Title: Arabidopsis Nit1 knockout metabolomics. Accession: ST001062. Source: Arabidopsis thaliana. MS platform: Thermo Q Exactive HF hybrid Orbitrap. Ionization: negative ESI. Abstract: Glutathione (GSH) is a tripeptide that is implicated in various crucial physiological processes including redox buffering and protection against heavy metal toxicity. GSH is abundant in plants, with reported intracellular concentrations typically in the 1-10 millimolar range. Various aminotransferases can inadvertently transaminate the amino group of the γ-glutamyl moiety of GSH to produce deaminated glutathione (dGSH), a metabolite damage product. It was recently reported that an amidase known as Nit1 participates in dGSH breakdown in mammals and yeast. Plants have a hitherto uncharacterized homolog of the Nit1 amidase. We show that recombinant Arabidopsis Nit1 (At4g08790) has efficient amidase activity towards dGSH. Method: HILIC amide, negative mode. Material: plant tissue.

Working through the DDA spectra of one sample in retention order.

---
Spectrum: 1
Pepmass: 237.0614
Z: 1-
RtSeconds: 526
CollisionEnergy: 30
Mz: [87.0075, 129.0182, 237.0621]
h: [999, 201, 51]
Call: Composition C8H13O8-; not identified further. (p = 1.00).
Fragment ions: 87.0075: C3H3O3-; 129.0182: C5H5O4-; 237.0621: C8H13O8- precursor

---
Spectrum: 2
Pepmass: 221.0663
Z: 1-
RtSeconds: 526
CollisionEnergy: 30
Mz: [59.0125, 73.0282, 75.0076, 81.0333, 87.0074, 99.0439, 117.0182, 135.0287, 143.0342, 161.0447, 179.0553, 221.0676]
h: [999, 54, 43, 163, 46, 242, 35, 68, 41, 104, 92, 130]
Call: Composition C8H13O7-; not identified further. (p = 1.00).
Fragment ions: 59.0125: C2H3O2-; 73.0282: C3H5O2-; 75.0076: C2H3O3-; 81.0333: C5H5O-; 87.0074: C3H3O3-; 99.0439: C5H7O2-; 135.0287: C4H7O5- (C4H6O2 lost); 143.0342: C6H7O4- (C2H6O3 lost); 161.0447: C6H9O5- (C2H4O2 lost); 179.0553: C6H11O6- (C2H2O lost)

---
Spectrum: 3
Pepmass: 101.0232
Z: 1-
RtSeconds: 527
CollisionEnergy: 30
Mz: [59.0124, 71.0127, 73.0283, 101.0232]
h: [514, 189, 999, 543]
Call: Composition C4H5O3-; not identified further. (p = 0.91).
Fragment ions: 59.0124: C2H3O2- (C2H2O lost); 71.0127: C3H3O2- (CH2O lost); 73.0283: C3H5O2- (CO lost); 101.0232: C4H5O3- precursor

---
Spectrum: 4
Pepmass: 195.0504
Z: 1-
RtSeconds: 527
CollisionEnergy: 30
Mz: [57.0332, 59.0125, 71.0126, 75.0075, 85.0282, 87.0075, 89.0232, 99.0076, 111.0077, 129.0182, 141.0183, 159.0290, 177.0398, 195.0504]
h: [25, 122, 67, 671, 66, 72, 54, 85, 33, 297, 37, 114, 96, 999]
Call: C6H12O7, [M-H]-: Gluconic acid or an isomer (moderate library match). O=C(O)C(O)C(O)C(O)C(O)CO. (Organic oxygen compounds > Organooxygen compounds).
Fragment ions: 57.0332: C3H5O-; 59.0125: C2H3O2-; 71.0126: C3H3O2-; 75.0075: C2H3O3-; 85.0282: C4H5O2-; 87.0075: C3H3O3-; 89.0232: C3H5O3-; 99.0076: C4H3O3- (C2H8O4 lost); 111.0077: C5H3O3- (CH8O4 lost); 129.0182: C5H5O4- (CH6O3 lost); 141.0183: C6H5O4- (3 H2O lost); 159.0290: C6H7O5- (2 H2O lost); 177.0398: C6H9O6- (H2O lost); 195.0504: C6H11O7- precursor

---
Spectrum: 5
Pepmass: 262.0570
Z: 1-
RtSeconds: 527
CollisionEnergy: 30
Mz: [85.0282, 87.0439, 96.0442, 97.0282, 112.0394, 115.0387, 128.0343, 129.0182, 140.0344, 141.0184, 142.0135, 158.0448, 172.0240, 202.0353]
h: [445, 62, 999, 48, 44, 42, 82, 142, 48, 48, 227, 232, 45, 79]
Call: Ion C9H12NO8-, likely [M-H]- of C9H13NO8; structure open. (p = 0.97).
Fragment ions: 85.0282: C4H5O2-; 87.0439: C4H7O2-; 96.0442: C5H6NO-; 97.0282: C5H5O2-; 112.0394: C5H6NO2-; 115.0387: C5H7O3-; 128.0343: C5H6NO3-; 129.0182: C5H5O4-; 140.0344: C6H6NO3-; 141.0184: C6H5O4-; 142.0135: C5H4NO4-; 158.0448: C6H8NO4-; 172.0240: C6H6NO5- (C3H6O3 lost); 202.0353: C7H8NO6- (C2H4O2 lost)
Candidates for C9H13NO8 [M-H]-, with the chance of each: 0.27 Ascorbalamic acid, O=C(O)C1CC(O)(C2(O)OCC(O)C2O)C(=O)N1; 0.05 O=C1NC(=O)C(C2OC(CO)C(O)C(O)C2O)O1; 0.68 none of these

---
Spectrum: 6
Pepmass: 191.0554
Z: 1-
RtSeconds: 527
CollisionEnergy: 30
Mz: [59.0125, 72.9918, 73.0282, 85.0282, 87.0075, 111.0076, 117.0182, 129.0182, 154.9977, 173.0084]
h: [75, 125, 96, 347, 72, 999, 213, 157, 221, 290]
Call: Composition C7H11O6-; not identified further. (p = 0.95).
Fragment ions: 59.0125: C2H3O2-; 72.9918: C2HO3-; 73.0282: C3H5O2-; 85.0282: C4H5O2-; 87.0075: C3H3O3-; 111.0076: C5H3O3- (C2H8O3 lost); 117.0182: C4H5O4- (C3H6O2 lost); 129.0182: C5H5O4- (C2H6O2 lost)

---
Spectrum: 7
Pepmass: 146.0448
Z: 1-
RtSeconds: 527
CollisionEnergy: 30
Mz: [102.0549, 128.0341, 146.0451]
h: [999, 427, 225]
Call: Ion C5H8NO4-, likely [M-H]- of C5H9NO4; structure open. (p = 0.97).
Fragment ions: 102.0549: C4H8NO2- (CO2 lost); 128.0341: C5H6NO3- (H2O lost); 146.0451: C5H8NO4- precursor
Candidates for C5H9NO4 [M-H]-, with the chance of each: 0.21 glutamic acid, NC(CCC(=O)O)C(=O)O; 0.04 threo-beta-Methylaspartic acid, CC(C(=O)O)C(N)C(=O)O; 0.75 none of these

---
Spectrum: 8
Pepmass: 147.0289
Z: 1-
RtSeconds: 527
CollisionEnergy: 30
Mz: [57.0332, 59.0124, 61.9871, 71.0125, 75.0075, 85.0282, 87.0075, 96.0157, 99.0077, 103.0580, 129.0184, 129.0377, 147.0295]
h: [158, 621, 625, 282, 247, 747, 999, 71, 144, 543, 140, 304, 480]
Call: Composition C5H7O5-; not identified further. (p = 1.00).
Fragment ions: 57.0332: C3H5O- (C2H2O4 lost); 59.0124: C2H3O2- (C3H4O3 lost); 71.0125: C3H3O2- (C2H4O3 lost); 75.0075: C2H3O3- (C3H4O2 lost); 85.0282: C4H5O2- (CH2O3 lost); 87.0075: C3H3O3- (C2H4O2 lost); 99.0077: C4H3O3- (CH4O2 lost); 129.0184: C5H5O4- (H2O lost); 147.0295: C5H7O5- precursor
